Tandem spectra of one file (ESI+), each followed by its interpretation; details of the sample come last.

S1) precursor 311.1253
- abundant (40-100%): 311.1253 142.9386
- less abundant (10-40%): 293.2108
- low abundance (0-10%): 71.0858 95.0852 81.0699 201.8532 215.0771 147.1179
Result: Unassigned. Retention time: 5.8 min.

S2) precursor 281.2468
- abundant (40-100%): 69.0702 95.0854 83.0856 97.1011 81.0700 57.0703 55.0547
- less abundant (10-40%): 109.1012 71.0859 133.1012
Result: Composition C18H33O2+; not identified further. Retention time: 5.8 min.
Fragment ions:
  133.1012: C10H13+
  109.1012: C8H13+
  97.1011: C7H13+
  95.0854: C7H11+
  83.0856: C6H11+
  81.0700: C6H9+
  71.0859: C5H11+
  69.0702: C5H9+
  57.0703: C4H9+
  55.0547: C4H7+

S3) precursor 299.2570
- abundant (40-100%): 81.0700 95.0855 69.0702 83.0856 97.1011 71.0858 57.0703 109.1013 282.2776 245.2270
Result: Composition C18H35O3+; not identified further. Retention time: 5.8 min.
Fragment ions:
  245.2270: C18H29+ (3 H2O lost)
  109.1013: C8H13+
  97.1011: C7H13+
  95.0855: C7H11+
  83.0856: C6H11+
  81.0700: C6H9+
  71.0858: C5H11+
  69.0702: C5H9+
  57.0703: C4H9+

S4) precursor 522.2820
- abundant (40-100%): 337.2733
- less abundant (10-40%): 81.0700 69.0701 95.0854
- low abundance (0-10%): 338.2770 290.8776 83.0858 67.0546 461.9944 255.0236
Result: Composition C24H45NO9P+; not identified further. Likely class: Glycerophospholipids. Retention time: 5.8 min.
Fragment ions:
  337.2733: C21H37O3+
  95.0854: C7H11+
  83.0858: C6H11+
  81.0700: C6H9+
  69.0701: C5H9+
  67.0546: C5H7+

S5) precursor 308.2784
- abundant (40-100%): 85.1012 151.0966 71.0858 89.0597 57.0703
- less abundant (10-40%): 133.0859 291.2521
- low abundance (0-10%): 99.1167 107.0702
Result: Ion C16H38NO4+, likely [M+NH4]+ of C16H34O4; structure open. Retention time: 5.8 min.
Fragment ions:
  291.2521: C16H35O4+ (NH3 lost)
  151.0966: C6H15O4+
  99.1167: C7H15+
  85.1012: C6H13+
  71.0858: C5H11+
  57.0703: C4H9+
Possible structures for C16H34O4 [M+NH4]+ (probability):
  2-[2-(2-decoxyethoxy)ethoxy]ethanol, CCCCCCCCCCOCCOCCOCCO, p=0.49
  2-[2-[2-(8-methylnonoxy)ethoxy]ethoxy]ethanol, CC(C)CCCCCCCOCCOCCOCCO, p=0.14
  2-[2-[2-(3-methylnonoxy)ethoxy]ethoxy]ethanol, CCCCCCC(C)CCOCCOCCOCCO, p=0.06
  2-[2-[2-(7-methylnonoxy)ethoxy]ethoxy]ethanol, CCC(C)CCCCCCOCCOCCOCCO, p=0.04
  something else, p=0.27

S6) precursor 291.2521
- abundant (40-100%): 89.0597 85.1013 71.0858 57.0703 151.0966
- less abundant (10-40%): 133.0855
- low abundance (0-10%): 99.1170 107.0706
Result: Composition C16H35O4+; not identified further. Retention time: 5.9 min.
Fragment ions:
  151.0966: C6H15O4+
  107.0706: C4H11O3+
  99.1170: C7H15+
  85.1013: C6H13+
  71.0858: C5H11+
  57.0703: C4H9+

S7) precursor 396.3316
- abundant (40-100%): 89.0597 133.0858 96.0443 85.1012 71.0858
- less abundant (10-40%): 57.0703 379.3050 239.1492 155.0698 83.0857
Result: Composition C20H46NO6+; not identified further. Likely class: Organooxygen compounds. Retention time: 5.9 min.
Fragment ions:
  379.3050: C20H43O6+ (NH3 lost)
  239.1492: C10H23O6+
  155.0698: C8H11O3+
  133.0858: C6H13O3+
  89.0597: C4H9O2+
  85.1012: C6H13+
  83.0857: C6H11+
  71.0858: C5H11+
  57.0703: C4H9+

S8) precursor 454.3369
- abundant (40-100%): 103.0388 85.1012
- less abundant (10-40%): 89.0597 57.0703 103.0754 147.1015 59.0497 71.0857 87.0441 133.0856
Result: Ion C22H48NO8+, likely [M+NH4]+ of C22H44O8; structure open. Likely class: Carboxylic acids and derivatives. Retention time: 6.0 min.
Fragment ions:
  147.1015: C7H15O3+
  133.0856: C6H13O3+
  103.0754: C5H11O2+
  103.0388: C4H7O3+
  89.0597: C4H9O2+
  87.0441: C4H7O2+
  85.1012: C6H13+
  71.0857: C5H11+
  59.0497: C3H7O+
  57.0703: C4H9+
Possible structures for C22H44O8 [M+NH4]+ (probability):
  CCCCCCCCCCOCCOCCOCCOCCOCCOCC(=O)O, p=0.24
  something else, p=0.76

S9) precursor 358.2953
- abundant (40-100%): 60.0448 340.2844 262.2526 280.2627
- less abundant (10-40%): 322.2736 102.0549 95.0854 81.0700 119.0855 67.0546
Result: Composition C20H40NO4+; not identified further. Retention time: 6.0 min.
Fragment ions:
  340.2844: C20H38NO3+ (H2O lost)
  322.2736: C20H36NO2+ (2 H2O lost)
  280.2627: C18H34NO+ (C2H6O3 lost)
  262.2526: C18H32N+ (C2H8O4 lost)
  119.0855: C9H11+
  102.0549: C4H8NO2+
  95.0854: C7H11+
  81.0700: C6H9+
  67.0546: C5H7+
  60.0448: C2H6NO+

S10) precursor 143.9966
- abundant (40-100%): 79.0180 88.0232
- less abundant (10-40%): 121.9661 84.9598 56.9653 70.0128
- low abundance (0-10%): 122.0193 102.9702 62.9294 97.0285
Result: Not annotated. Retention time: 6.1 min.

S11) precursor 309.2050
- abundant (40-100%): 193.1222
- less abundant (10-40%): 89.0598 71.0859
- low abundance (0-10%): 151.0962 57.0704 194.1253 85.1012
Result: Composition C18H29O4+; not identified further. Retention time: 6.1 min.
Fragment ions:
  193.1222: C12H17O2+
  151.0962: C6H15O4+
  85.1012: C6H13+
  71.0859: C5H11+
  57.0704: C4H9+

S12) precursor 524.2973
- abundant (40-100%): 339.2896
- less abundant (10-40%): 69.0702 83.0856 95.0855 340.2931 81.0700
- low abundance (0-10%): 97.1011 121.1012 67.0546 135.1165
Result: Composition C24H47NO9P+; not identified further. Retention time: 6.2 min.
Fragment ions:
  339.2896: C21H39O3+
  135.1165: C10H15+
  121.1012: C9H13+
  97.1011: C7H13+
  95.0855: C7H11+
  83.0856: C6H11+
  81.0700: C6H9+
  69.0702: C5H9+
  67.0546: C5H7+

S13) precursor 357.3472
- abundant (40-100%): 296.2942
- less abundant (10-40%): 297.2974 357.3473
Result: Ion C21H45N2O2+, likely [M+H]+ of C21H44N2O2; structure open. Retention time: 6.2 min.
Fragment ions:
  357.3473: C21H45N2O2+ (precursor)
  296.2942: C19H38NO+ (C2H7NO lost)
Possible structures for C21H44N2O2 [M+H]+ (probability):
  3-(hexadecanoylamino)-N,N-dimethylpropan-1-amine oxide, CCCCCCCCCCCCCCCC(=O)NCCC[N+](C)(C)[O-], p=0.48
  something else, p=0.52

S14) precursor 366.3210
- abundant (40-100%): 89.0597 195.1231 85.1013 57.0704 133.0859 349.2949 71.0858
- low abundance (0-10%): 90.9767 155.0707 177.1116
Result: Ion C19H44NO5+, likely [M+NH4]+ of C19H40O5; structure open. Retention time: 6.2 min.
Fragment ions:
  349.2949: C19H41O5+ (NH3 lost)
  195.1231: C8H19O5+
  85.1013: C6H13+
  71.0858: C5H11+
  57.0704: C4H9+
Possible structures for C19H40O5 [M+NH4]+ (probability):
  2-[2-[2-(2-undecoxyethoxy)ethoxy]ethoxy]ethanol, CCCCCCCCCCCOCCOCCOCCOCCO, p=0.50
  2-[2-[2-[2-(9-methyldecoxy)ethoxy]ethoxy]ethoxy]ethanol, CC(C)CCCCCCCCOCCOCCOCCOCCO, p=0.04
  something else, p=0.46

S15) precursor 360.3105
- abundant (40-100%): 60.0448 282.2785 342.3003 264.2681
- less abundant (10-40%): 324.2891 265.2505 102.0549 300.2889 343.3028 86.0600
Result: [M+H]+ of Cer 20:0;O3, C20H41NO4; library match, given at the level the spectrum supports. Sum composition; the individual chains are not resolved. Retention time: 6.3 min.
Fragment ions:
  342.3003: C20H40NO3+ (H2O lost)
  324.2891: C20H38NO2+ (2 H2O lost)
  300.2889: C18H38NO2+ (C2H4O2 lost)
  282.2785: C18H36NO+ (C2H6O3 lost)
  264.2681: C18H34N+ (C2H8O4 lost)
  102.0549: C4H8NO2+
  86.0600: C4H8NO+
  60.0448: C2H6NO+

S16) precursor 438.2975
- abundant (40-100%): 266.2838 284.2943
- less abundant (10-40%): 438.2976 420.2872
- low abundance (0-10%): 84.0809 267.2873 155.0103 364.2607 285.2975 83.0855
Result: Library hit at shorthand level: LPE O-16:1 | C21H44NO6P | [M+H]+. The chain is known only by its carbons and double bonds. Retention time: 6.3 min.
Fragment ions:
  438.2976: C21H45NO6P+ (precursor)
  420.2872: C21H43NO5P+ (H2O lost)
  364.2607: C18H39NO4P+ (C3H6O2 lost)
  284.2943: C18H38NO+
  266.2838: C18H36N+
  155.0103: C3H8O5P+
  84.0809: C5H10N+
  83.0855: C6H11+

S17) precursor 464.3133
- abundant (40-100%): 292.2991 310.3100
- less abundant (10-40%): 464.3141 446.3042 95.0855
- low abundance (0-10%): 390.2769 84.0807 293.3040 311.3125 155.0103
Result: Ion C23H47NO6P+, likely [M+H]+ of C23H46NO6P; structure open. Retention time: 6.5 min.
Fragment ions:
  464.3141: C23H47NO6P+ (precursor)
  446.3042: C23H45NO5P+ (H2O lost)
  390.2769: C20H41NO4P+ (C3H6O2 lost)
  310.3100: C20H40NO+
  292.2991: C20H38N+
  155.0103: C3H8O5P+
  95.0855: C7H11+
  84.0807: C5H10N+
Possible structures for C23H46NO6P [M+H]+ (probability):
  CCCCCC=CCC=CCCCCCCCCNCCOP(=O)(O)OCC(O)CO (in silico), p=0.13
  something else, p=0.87

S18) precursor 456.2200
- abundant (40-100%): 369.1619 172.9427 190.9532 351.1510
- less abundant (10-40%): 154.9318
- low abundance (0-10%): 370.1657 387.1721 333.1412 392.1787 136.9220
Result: No confident match or formula. Retention time: 6.5 min.

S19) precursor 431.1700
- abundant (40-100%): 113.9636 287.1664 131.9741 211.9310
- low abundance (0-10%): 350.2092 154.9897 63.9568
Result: No confident match or formula. Retention time: 6.5 min.

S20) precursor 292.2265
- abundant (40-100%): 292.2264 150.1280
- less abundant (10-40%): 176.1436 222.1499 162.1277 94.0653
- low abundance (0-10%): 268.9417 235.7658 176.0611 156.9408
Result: Composition C18H30NO2+; not identified further. Retention time: 6.7 min.
Fragment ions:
  292.2264: C18H30NO2+ (precursor)
  176.1436: C12H18N+
  162.1277: C11H16N+
  150.1280: C10H16N+
  94.0653: C6H8N+
Possible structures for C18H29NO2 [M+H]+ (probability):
  CCCC(=O)OC1C2=CCN3CCCC3C2CCC1(C)C, p=0.09
  7-(4-butylanilino)-2-methylheptanoic acid, CCCCc1ccc(NCCCCCC(C)C(=O)O)cc1, p=0.05
  CCC1OCCC1Cn1c(C)cc2c1CC(C)(C)CC2O, p=0.04
  something else, p=0.82

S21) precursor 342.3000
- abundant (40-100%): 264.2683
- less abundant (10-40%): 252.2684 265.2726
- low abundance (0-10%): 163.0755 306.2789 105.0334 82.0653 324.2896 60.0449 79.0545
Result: C20H39NO3, [M+H]+: Cer 18:1;O2/2:0 or an isomer (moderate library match). Retention time: 6.7 min.
Fragment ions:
  324.2896: C20H38NO2+ (H2O lost)
  306.2789: C20H36NO+ (2 H2O lost)
  264.2683: C18H34N+ (C2H6O3 lost)
  252.2684: C17H34N+ (C3H6O3 lost)
  60.0449: C2H6NO+

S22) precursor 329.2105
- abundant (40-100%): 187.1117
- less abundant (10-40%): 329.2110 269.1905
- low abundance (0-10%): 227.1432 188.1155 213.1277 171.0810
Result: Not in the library, but it fragments like 1,4a-dimethyl-9-oxo-7-propan-2-yl-3,4,10,10a-tetrahydro-2H-phenanthrene-1-carboxylic acid (CC(C)c1ccc2c(c1)C(=O)CC1C(C)(C(=O)O)CCCC21C) offset by +14.0157 = +CH2. So [M+H]+ of C21H28O3. Most simply one more CH2 (methylated form or homolog), position undetermined. Treat the relationship as a lead only. Retention time: 6.9 min.
Fragment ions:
  329.2110: C21H29O3+ (precursor)
  269.1905: C19H25O+ (C2H4O2 lost)
  227.1432: C16H19O+
  213.1277: C15H17O+
  187.1117: C13H15O+
  171.0810: C12H11O+

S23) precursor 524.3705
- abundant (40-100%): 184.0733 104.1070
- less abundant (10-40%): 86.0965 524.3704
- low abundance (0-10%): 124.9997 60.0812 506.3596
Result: Level 3: LPC 18:0 | C26H54NO7P | [M+H]+. Branching and the place of the chain on the backbone are not determined. Retention time: 7.0 min.
Fragment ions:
  524.3704: C26H55NO7P+ (precursor)
  506.3596: C26H53NO6P+ (H2O lost)
  184.0733: C5H15NO4P+
  124.9997: C2H6O4P+
  104.1070: C5H14NO+
  86.0965: C5H12N+
  60.0812: C3H10N+

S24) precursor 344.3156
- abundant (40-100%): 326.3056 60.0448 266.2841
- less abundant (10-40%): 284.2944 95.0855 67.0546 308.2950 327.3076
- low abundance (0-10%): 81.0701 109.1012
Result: Lipid Cer 20:0;O2 (C20H41NO3, [M+H]+); chains and positions are not fixed. Retention time: 7.0 min.
Fragment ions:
  326.3056: C20H40NO2+ (H2O lost)
  308.2950: C20H38NO+ (2 H2O lost)
  284.2944: C18H38NO+ (C2H4O2 lost)
  266.2841: C18H36N+ (C2H6O3 lost)
  109.1012: C8H13+
  95.0855: C7H11+
  81.0701: C6H9+
  67.0546: C5H7+
  60.0448: C2H6NO+

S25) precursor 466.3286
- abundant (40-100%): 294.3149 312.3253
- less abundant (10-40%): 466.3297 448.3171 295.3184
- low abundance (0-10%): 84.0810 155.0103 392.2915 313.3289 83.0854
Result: Ion C23H49NO6P+, likely [M+H]+ of C23H48NO6P; structure open. Retention time: 7.0 min.
Fragment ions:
  466.3297: C23H49NO6P+ (precursor)
  448.3171: C23H47NO5P+ (H2O lost)
  392.2915: C20H43NO4P+ (C3H6O2 lost)
  312.3253: C20H42NO+
  294.3149: C20H40N+
  155.0103: C3H8O5P+
  84.0810: C5H10N+

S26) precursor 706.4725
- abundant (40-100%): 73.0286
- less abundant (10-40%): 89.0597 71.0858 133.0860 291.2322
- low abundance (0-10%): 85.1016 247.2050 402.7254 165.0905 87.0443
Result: Ion C36H68NO12+, likely [M+NH4]+ of C36H64O12; structure open. Retention time: 7.2 min.
Fragment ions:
  291.2322: C19H31O2+
  247.2050: C17H27O+
  165.0905: C10H13O2+
  133.0860: C6H13O3+
  89.0597: C4H9O2+
  87.0443: C4H7O2+
  85.1016: C6H13+
  73.0286: C3H5O2+
  71.0858: C5H11+
Possible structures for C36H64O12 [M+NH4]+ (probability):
  CCCCCCCCCc1ccc(OCCOCCOCCOCCOCCOCCOCCOCCOCCOCCOC=O)cc1 (in silico), p=0.15
  CCCCCCCCCc1ccc(OCCOCCOCCOCCOCCOCCOCCOCCOCCOCC(=O)OC)cc1, p=0.08
  CCCCCCCCCc1ccc(OCCOCCOCCOCCOCCOCCOCCOCCOCCOCCC(=O)O)cc1, p=0.07
  something else, p=0.70

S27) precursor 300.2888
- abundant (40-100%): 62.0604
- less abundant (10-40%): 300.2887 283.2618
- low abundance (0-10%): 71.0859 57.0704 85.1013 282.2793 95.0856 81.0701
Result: Palmitoylethanolamide, C18H37NO2, [M+H]+, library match (level 2). SMILES C(CCCCCCCCCC)CCCCC(=O)NCCO Lipid shorthand: NAE 16:0. Chain isomers are possible. Retention time: 7.2 min.
Fragment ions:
  300.2887: C18H38NO2+ (precursor)
  282.2793: C18H36NO+ (H2O lost)
  95.0856: C7H11+
  85.1013: C6H13+
  81.0701: C6H9+
  71.0859: C5H11+
  62.0604: C2H8NO+
  57.0704: C4H9+

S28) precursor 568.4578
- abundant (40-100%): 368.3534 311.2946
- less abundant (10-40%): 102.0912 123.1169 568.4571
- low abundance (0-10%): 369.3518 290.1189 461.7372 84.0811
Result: Ion C33H62NO6+, likely [M+H]+ of C33H61NO6; structure open. Retention time: 7.4 min.
Fragment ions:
  568.4571: C33H62NO6+ (precursor)
  368.3534: C23H46NO2+
  311.2946: C20H39O2+
  123.1169: C9H15+
  102.0912: C5H12NO+
  84.0811: C5H10N+
Possible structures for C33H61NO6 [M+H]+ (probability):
  CCCCCCCCCCCCCCCCCC(=O)OCCN1C(C)(C)CC(OC(=O)CCC(=O)O)CC1(C)C (in silico), p=0.22
  something else, p=0.78

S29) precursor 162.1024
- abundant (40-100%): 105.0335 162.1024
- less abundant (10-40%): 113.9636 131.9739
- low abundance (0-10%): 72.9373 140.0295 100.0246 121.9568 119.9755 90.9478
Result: Unassigned. Retention time: 7.5 min.

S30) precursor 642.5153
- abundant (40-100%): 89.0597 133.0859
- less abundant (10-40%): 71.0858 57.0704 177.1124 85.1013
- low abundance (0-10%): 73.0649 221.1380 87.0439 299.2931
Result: Ion C33H72NO10+, likely [M+NH4]+ of C33H68O10; structure open. Retention time: 8.0 min.
Fragment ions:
  221.1380: C10H21O5+
  177.1124: C8H17O4+
  133.0859: C6H13O3+
  89.0597: C4H9O2+
  87.0439: C4H7O2+
  85.1013: C6H13+
  73.0649: C4H9O+
  71.0858: C5H11+
  57.0704: C4H9+
Possible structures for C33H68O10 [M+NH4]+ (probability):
  CCCCCCCCCCCCCCCOCCOCCOCCOCCOCCOCCOCCOCCOCCO, p=0.30
  something else, p=0.70

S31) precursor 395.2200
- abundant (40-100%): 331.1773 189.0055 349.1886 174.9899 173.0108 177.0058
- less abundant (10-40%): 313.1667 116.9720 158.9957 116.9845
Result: Unknown. Retention time: 8.1 min.

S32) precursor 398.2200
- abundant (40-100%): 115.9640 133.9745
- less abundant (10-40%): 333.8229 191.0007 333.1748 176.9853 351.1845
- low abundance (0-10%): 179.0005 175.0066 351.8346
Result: Unassigned. Retention time: 8.1 min.

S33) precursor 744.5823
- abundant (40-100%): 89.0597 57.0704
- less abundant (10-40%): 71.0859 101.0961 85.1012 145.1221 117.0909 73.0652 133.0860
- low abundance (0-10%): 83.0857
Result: Ion C38H82NO12+, likely [M+NH4]+ of C38H78O12; structure open. Retention time: 8.1 min.
Fragment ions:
  145.1221: C8H17O2+
  133.0860: C6H13O3+
  117.0909: C6H13O2+
  101.0961: C6H13O+
  89.0597: C4H9O2+
  85.1012: C6H13+
  83.0857: C6H11+
  73.0652: C4H9O+
  71.0859: C5H11+
  57.0704: C4H9+
Possible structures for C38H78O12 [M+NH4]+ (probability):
  CCCCCCCCCCCCOCCOCCOCCOCCOCCOCCOCCOCCOCCOCCOCCOCCCC, p=0.48
  CCCCCCCCCCCCCCCCOCCOCCOCCOCCOCCOCCOCCOCCOCCOCCOCCO, p=0.14
  something else, p=0.38

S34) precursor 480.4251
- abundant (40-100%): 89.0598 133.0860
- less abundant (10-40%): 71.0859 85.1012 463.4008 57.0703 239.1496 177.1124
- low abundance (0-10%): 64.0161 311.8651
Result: Ion C26H58NO6+, likely [M+NH4]+ of C26H54O6; structure open. Retention time: 8.4 min.
Fragment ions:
  463.4008: C26H55O6+ (NH3 lost)
  239.1496: C10H23O6+
  85.1012: C6H13+
  71.0859: C5H11+
  57.0703: C4H9+
Possible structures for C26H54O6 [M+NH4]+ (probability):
  2-[2-[2-[2-(2-hexadecoxyethoxy)ethoxy]ethoxy]ethoxy]ethanol, CCCCCCCCCCCCCCCCOCCOCCOCCOCCOCCO, p=0.48
  something else, p=0.52

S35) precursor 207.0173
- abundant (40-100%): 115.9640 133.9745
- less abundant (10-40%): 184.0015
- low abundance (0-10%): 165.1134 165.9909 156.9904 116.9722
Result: No annotation. Retention time: 8.6 min.

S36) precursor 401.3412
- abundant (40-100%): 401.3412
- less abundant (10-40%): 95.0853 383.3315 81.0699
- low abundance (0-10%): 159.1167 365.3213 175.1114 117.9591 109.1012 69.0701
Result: Composition C27H45O2+; not identified further. Retention time: 8.6 min.
Fragment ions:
  401.3412: C27H45O2+ (precursor)
  383.3315: C27H43O+ (H2O lost)
  365.3213: C27H41+ (2 H2O lost)
  175.1114: C12H15O+
  159.1167: C12H15+
  109.1012: C8H13+
  95.0853: C7H11+
  81.0699: C6H9+
  69.0701: C5H9+

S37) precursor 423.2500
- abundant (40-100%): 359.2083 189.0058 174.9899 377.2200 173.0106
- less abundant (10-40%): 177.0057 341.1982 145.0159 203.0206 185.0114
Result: No annotation. Retention time: 8.7 min.

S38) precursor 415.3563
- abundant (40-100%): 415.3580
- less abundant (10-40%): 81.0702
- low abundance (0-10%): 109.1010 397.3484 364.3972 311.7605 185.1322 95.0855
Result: Composition C28H47O2+; not identified further. Retention time: 8.9 min.
Fragment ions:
  415.3580: C28H47O2+ (precursor)
  185.1322: C14H17+
  109.1010: C8H13+
  95.0855: C7H11+
  81.0702: C6H9+
Possible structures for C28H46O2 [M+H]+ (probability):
  CC(C)CCCC(C)C1CCC2C3C(=O)C=C4C(C)(C)OCCC4(C)C3CCC12C, p=0.16
  CC(C)CCCC(C)C1CCC2C3C(=O)C4CC45CC(O)CCC5(C)C3CCC12C, p=0.12
  COC1CCC2(C)C(=CC(=O)C3C2CCC2(C)C(C(C)CCCC(C)C)CCC32)C1, p=0.12
  CC1CCC2(C)C(=CC(=O)C3C2CCC2(C)C(C(C)CCCC(C)(C)O)CCC32)C1, p=0.07
  something else, p=0.53

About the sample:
Source: Homo sapiens
Acquired on: Q Exactive
Time: 12:00 h
Material: saliva
Extract: 80% methanol
Project: SEED - Saliva Dataset
Keywords: saliva, human, SEED
